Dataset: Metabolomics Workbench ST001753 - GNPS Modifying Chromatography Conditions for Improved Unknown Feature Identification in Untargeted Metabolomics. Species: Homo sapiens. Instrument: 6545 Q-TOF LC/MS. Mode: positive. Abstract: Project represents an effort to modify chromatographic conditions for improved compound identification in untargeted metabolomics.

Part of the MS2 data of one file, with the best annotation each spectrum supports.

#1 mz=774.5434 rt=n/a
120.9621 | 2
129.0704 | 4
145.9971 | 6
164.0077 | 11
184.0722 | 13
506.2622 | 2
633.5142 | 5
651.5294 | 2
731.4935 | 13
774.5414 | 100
The ion is best explained as C45H77NO7P+.
Fragment ions: 774.5414: C45H77NO7P+ (precursor) | 184.0722: C5H15NO4P+ | 129.0704: C10H9+

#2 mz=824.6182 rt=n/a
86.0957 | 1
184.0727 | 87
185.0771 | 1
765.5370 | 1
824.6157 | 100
Ion C47H87NO8P+, likely [M+H]+ of C47H86NO8P; structure open. Likely class: Glycerophospholipids. Confidence 1.00.
Fragment ions: 824.6157: C47H87NO8P+ (precursor) | 184.0727: C5H15NO4P+

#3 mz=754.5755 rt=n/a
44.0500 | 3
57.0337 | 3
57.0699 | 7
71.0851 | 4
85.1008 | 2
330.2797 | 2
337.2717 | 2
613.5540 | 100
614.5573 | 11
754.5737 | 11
Composition C43H81NO7P+; not identified further. Confidence 0.99.
Fragment ions: 754.5737: C43H81NO7P+ (precursor) | 613.5540: C41H73O3+ | 57.0699: C4H9+

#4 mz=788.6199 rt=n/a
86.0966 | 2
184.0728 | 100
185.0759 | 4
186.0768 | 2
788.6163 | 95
Ion C44H87NO8P+, likely [M+H]+ of C44H86NO8P; structure open. Confidence 0.99.
Fragment ions: 788.6163: C44H87NO8P+ (precursor) | 184.0728: C5H15NO4P+

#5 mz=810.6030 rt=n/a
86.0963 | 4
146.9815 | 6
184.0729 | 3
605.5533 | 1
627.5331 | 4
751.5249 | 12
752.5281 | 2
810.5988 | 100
Composition C44H86NNaO8P+; not identified further. Likely class: Glycerophospholipids. Confidence 0.95.
Fragment ions: 810.5988: C44H86NNaO8P+ (precursor) | 751.5249: C41H77NaO8P+ | 146.9815: C2H5NaO4P+ | 86.0963: C5H12N+

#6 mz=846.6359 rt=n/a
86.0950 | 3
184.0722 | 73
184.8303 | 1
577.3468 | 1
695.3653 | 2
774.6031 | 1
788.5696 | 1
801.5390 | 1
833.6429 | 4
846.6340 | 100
ether phosphatidylcholine; PC O-42:7; C50H88NO7P; [M+H]+. Sum composition; the individual chains are not resolved.
Fragment ions: 846.6340: C50H89NO7P+ (precursor) | 184.0722: C5H15NO4P+

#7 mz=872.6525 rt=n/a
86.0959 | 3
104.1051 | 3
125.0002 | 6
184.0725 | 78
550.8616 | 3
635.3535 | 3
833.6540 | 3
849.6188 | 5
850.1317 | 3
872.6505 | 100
[M+H]+ of PC O-44:8, C52H90NO7P (rule-based lipid annotation). Sum composition; the individual chains are not resolved.
Fragment ions: 872.6505: C52H91NO7P+ (precursor) | 184.0725: C5H15NO4P+ | 125.0002: C2H6O4P+ | 86.0959: C5H12N+

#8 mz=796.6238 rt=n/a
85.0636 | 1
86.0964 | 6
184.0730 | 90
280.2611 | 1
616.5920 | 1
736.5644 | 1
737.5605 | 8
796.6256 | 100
Level 3: PC O-38:4 | C46H86NO7P | [M+H]+.
Fragment ions: 796.6256: C46H87NO7P+ (precursor) | 184.0730: C5H15NO4P+ | 86.0964: C5H12N+

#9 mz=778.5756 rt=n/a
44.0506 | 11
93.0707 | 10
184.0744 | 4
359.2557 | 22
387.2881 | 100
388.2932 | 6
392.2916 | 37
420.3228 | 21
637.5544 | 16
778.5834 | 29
Ion C45H81NO7P+, likely [M+H]+ of C45H80NO7P; structure open. Confidence 0.93.
Fragment ions: 637.5544: C43H73O3+ | 420.3228: C22H47NO4P+ | 392.2916: C20H43NO4P+ | 387.2881: C25H39O3+ | 359.2557: C23H35O3+ | 184.0744: C12H10NO+

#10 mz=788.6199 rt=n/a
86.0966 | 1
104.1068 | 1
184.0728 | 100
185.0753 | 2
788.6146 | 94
Ion C44H87NO8P+, likely [M+H]+ of C44H86NO8P; structure open. Confidence 0.99.
Fragment ions: 788.6146: C44H87NO8P+ (precursor) | 184.0728: C5H15NO4P+

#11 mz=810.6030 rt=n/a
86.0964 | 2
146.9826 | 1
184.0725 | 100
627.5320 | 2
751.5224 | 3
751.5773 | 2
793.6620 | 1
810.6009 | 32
Composition C44H86NNaO8P+; not identified further. Likely class: Glycerophospholipids. Confidence 0.95.

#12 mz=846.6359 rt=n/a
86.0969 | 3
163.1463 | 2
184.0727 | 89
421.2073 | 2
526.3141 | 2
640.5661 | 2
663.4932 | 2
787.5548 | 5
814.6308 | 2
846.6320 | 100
Lipid: PC O-42:7 (C50H88NO7P, [M+H]+).
Fragment ions: 846.6320: C50H89NO7P+ (precursor) | 184.0727: C5H15NO4P+

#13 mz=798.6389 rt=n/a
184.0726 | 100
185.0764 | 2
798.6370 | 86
Ion C46H89NO7P+, likely [M+H]+ of C46H88NO7P; structure open. Confidence 1.00.
Fragment ions: 798.6370: C46H89NO7P+ (precursor) | 184.0726: C5H15NO4P+

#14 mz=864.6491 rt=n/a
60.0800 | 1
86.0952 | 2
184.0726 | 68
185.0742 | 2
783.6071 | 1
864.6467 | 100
[M+H]+ of PC 42:5, C50H90NO8P (rule-based lipid annotation). Only the total of carbons and double bonds is known.
Fragment ions: 864.6467: C50H91NO8P+ (precursor) | 184.0726: C5H15NO4P+

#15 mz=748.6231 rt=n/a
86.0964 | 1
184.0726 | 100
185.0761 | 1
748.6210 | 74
Lipid PC O-34:0 (C42H86NO7P, [M+H]+); chains and positions are not fixed. Confidence 0.99.
Fragment ions: 748.6210: C42H87NO7P+ (precursor) | 184.0726: C5H15NO4P+

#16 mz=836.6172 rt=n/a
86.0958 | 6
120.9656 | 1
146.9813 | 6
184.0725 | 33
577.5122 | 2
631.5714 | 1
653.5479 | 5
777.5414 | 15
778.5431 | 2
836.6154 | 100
Best formula C46H88NO8P as [M+Na]+; not identified further.
Fragment ions: 836.6154: C46H88NNaO8P+ (precursor) | 777.5414: C43H79NaO8P+ | 146.9813: C2H5NaO4P+ | 86.0958: C5H12N+

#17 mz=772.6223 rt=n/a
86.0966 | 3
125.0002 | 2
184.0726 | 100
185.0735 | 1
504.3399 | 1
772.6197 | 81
Lipid: PC O-36:2 (C44H86NO7P, [M+H]+).
Fragment ions: 772.6197: C44H87NO7P+ (precursor) | 184.0726: C5H15NO4P+

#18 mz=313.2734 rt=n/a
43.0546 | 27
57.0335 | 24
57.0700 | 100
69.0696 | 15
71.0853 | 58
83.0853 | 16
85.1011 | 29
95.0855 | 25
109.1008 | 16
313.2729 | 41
Composition C19H37O3+; not identified further. Confidence 1.00.
Fragment ions: 313.2729: C19H37O3+ (precursor) | 109.1008: C8H13+ | 95.0855: C7H11+ | 85.1011: C6H13+ | 83.0853: C6H11+ | 71.0853: C5H11+ | 69.0696: C5H9+ | 57.0700: C4H9+ | 57.0335: C3H5O+ | 43.0546: C3H7+

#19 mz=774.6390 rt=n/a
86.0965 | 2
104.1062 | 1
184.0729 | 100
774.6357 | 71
Lipid PC O-36:1 (C44H88NO7P, [M+H]+); chains and positions are not fixed. Confidence 1.00.
Fragment ions: 774.6357: C44H89NO7P+ (precursor) | 184.0729: C5H15NO4P+

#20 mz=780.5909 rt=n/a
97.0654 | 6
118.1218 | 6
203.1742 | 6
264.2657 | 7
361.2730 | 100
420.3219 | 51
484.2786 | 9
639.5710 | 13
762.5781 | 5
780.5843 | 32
Ion C45H83NO7P+, likely [M+H]+ of C45H82NO7P; structure open. Likely class: Glycerophospholipids. Confidence 0.95.
Fragment ions: 780.5843: C45H83NO7P+ (precursor) | 762.5781: C45H81NO6P+ | 639.5710: C43H75O3+ | 420.3219: C22H47NO4P+ | 361.2730: C23H37O3+ | 118.1218: C6H16NO+ | 97.0654: C6H9O+

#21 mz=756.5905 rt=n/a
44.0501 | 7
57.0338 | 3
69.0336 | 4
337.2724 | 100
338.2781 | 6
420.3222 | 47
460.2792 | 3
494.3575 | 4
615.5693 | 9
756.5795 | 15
Ion C43H83NO7P+, likely [M+H]+ of C43H82NO7P; structure open. Confidence 0.96.
Fragment ions: 756.5795: C43H83NO7P+ (precursor) | 615.5693: C41H75O3+ | 420.3222: C22H47NO4P+ | 337.2724: C21H37O3+ | 44.0501: C2H6N+

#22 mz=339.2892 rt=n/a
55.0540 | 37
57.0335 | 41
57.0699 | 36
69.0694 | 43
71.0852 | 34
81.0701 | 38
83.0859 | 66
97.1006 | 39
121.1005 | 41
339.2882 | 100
Composition C21H39O3+; not identified further. Confidence 1.00.
Fragment ions: 339.2882: C21H39O3+ (precursor) | 121.1005: C9H13+ | 97.1006: C7H13+ | 83.0859: C6H11+ | 81.0701: C6H9+ | 71.0852: C5H11+ | 69.0694: C5H9+ | 57.0699: C4H9+ | 57.0335: C3H5O+ | 55.0540: C4H7+

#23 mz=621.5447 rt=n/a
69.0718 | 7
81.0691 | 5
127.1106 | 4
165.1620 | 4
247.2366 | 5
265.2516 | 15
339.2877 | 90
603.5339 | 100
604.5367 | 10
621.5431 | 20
Ion C39H73O5+, likely [M+H]+ of C39H72O5; structure open. Confidence 0.97.
Fragment ions: 621.5431: C39H73O5+ (precursor) | 603.5339: C39H71O4+ | 339.2877: C21H39O3+ | 265.2516: C18H33O+ | 127.1106: C8H15O+ | 81.0691: C6H9+

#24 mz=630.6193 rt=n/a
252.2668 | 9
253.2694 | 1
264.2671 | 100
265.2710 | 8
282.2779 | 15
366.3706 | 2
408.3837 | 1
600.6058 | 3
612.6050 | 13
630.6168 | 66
Composition C42H80NO2+; not identified further. Confidence 1.00.
Fragment ions: 630.6168: C42H80NO2+ (precursor) | 612.6050: C42H78NO+ | 282.2779: C18H36NO+ | 264.2671: C18H34N+

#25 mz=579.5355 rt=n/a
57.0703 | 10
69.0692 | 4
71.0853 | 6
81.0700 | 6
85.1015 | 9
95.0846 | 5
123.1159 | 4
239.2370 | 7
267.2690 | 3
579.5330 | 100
Composition C37H71O4+; not identified further. Likely class: Glycerolipids. Confidence 1.00.
Fragment ions: 579.5330: C37H71O4+ (precursor) | 239.2370: C16H31O+ | 123.1159: C9H15+ | 95.0846: C7H11+ | 85.1015: C6H13+ | 81.0700: C6H9+ | 71.0853: C5H11+ | 69.0692: C5H9+ | 57.0703: C4H9+

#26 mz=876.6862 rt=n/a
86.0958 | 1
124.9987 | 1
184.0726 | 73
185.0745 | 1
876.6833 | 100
Lipid PC O-44:6 (C52H94NO7P, [M+H]+); chains and positions are not fixed. Confidence 0.97.
Fragment ions: 876.6833: C52H95NO7P+ (precursor) | 184.0726: C5H15NO4P+

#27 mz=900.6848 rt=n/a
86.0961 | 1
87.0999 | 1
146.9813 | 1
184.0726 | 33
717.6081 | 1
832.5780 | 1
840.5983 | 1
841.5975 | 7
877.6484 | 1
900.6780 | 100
Composition C54H95NO7P+; not identified further. Confidence 0.93.
Fragment ions: 900.6780: C54H95NO7P+ (precursor) | 184.0726: C5H15NO4P+

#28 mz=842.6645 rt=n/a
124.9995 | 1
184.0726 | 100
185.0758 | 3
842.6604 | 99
Ion C48H93NO8P+, likely [M+H]+ of C48H92NO8P; structure open. Confidence 0.99.
Fragment ions: 842.6604: C48H93NO8P+ (precursor) | 184.0726: C5H15NO4P+

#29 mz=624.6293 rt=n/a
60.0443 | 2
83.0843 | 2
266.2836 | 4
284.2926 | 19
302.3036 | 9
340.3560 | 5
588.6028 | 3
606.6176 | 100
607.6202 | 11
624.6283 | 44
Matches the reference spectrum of Cer 40:0;O2: C40H81NO3, ion [M+H]+. Only the total of carbons and double bonds is known.
Fragment ions: 624.6283: C40H82NO3+ (precursor) | 606.6176: C40H80NO2+ | 340.3560: C22H46NO+ | 302.3036: C18H40NO2+ | 266.2836: C18H36N+

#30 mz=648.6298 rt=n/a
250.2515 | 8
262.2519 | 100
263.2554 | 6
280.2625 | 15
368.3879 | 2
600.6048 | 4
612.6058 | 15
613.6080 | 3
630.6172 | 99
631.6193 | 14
Ion C42H82NO3+, likely [M+H]+ of C42H81NO3; structure open. Confidence 0.95.
Fragment ions: 630.6172: C42H80NO2+ | 612.6058: C42H78NO+ | 280.2625: C18H34NO+ | 262.2519: C18H32N+ | 250.2515: C17H32N+
